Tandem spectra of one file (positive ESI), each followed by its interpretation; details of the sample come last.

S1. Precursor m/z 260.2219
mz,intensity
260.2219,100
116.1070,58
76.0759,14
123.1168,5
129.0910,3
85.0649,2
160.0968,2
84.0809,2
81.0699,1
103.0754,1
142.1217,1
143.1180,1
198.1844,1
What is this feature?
Ion formula probably C14H30NO3+. tR 36 s.
Peaks:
- 76.0759 C3H10NO+
- 116.1070 C6H14NO+
- 123.1168 C9H15+
- 129.0910 C7H13O2+
- 260.2219 precursor

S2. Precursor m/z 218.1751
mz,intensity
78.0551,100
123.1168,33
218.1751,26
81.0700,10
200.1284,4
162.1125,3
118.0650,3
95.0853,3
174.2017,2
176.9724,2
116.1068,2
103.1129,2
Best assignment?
Likely formula C11H23NO3 ([M+H]+, ion C11H24NO3+). tR 112 s.
Peaks:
- 78.0551 C2H8NO2+
- 81.0700 C6H9+
- 123.1168 C9H15+ (C2H9NO3 lost)
- 218.1751 precursor
Candidates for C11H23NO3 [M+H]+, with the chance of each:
- CC1(C)CC(O)CC(C)(C)N1CC(O)O (in silico) (0.12)
- not listed (0.88)

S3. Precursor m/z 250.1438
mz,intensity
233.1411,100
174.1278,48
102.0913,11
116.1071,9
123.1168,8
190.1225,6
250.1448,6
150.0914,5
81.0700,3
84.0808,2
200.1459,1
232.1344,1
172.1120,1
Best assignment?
The ion is C14H20NO3+. tR 124 s.
Peaks:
- 102.0913 C5H12NO+
- 116.1071 C6H14NO+
- 123.1168 C9H15+
- 150.0914 C9H12NO+
- 174.1278 C12H16N+ (C2H4O3 lost)
- 190.1225 C12H16NO+ (C2H4O2 lost)
- 233.1411 C14H19NO2+•
- 250.1448 precursor

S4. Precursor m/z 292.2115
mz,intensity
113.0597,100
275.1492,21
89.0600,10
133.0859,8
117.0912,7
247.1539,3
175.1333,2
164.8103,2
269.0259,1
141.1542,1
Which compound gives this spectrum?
Likely formula C14H26O5 ([M+NH4]+, ion C14H30NO5+). tR 175 s.
Peaks:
- 89.0600 C4H9O2+
- 113.0597 C6H9O2+
- 117.0912 C6H13O2+
- 133.0859 C6H13O3+

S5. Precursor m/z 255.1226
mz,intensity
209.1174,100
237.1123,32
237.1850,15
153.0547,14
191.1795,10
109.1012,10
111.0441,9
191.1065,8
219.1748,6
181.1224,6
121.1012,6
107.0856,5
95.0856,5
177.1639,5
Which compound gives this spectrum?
The ion is C13H19O5+. tR 251 s.
Peaks:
- 95.0856 C7H11+
- 107.0856 C8H11+
- 109.1012 C8H13+
- 111.0441 C6H7O2+
- 121.1012 C9H13+
- 153.0547 C8H9O3+
- 181.1224 C11H17O2+ (C2H2O3 lost)
- 191.1065 C12H15O2+ (CH2O2 + H2O lost)
- 209.1174 C12H17O3+ (CH2O2 lost)
- 237.1123 C13H17O4+ (H2O lost)

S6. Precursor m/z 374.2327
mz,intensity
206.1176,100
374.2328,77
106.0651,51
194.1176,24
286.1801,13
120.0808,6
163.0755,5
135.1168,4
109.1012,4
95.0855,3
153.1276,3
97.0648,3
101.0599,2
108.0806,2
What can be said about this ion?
The ion is C22H32NO4+. tR 322 s.
Peaks:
- 106.0651 C7H8N+
- 109.1012 C8H13+
- 120.0808 C8H10N+
- 135.1168 C10H15+
- 163.0755 C10H11O2+
- 194.1176 C11H16NO2+
- 206.1176 C12H16NO2+
- 286.1801 C18H24NO2+ (C4H8O2 lost)
- 374.2328 precursor

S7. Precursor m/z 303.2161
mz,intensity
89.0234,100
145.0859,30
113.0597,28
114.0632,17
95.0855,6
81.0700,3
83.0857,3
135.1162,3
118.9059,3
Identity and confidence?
Likely formula C16H30O5 ([M+H]+, ion C16H31O5+). tR 355 s.
Peaks:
- 89.0234 C3H5O3+
- 95.0855 C7H11+
- 113.0597 C6H9O2+
- 145.0859 C7H13O3+

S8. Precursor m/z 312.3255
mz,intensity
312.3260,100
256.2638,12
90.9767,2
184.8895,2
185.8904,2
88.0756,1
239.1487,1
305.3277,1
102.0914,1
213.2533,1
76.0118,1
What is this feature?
Likely formula C20H41NO ([M+H]+, ion C20H42NO+). tR 420 s.
Peaks:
- 88.0756 C4H10NO+
- 102.0914 C5H12NO+
- 256.2638 C16H34NO+ (C4H8 lost)
- 312.3260 precursor
Candidates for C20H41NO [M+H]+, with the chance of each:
- Palmitamide, N-isobutyl-, CCCCCCCCCCCCCCCC(=O)NCC(C)C (0.10)
- N-butylhexadecanamide, CCCCCCCCCCCCCCCC(=O)NCCCC (0.05)
- not listed (0.85)

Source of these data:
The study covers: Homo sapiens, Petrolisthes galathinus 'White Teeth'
Mass spectrometer: Q Exactive
Extract: methanol-water (1:1)
Method: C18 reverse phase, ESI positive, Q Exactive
Study: phase2 1000 teeth
MassIVE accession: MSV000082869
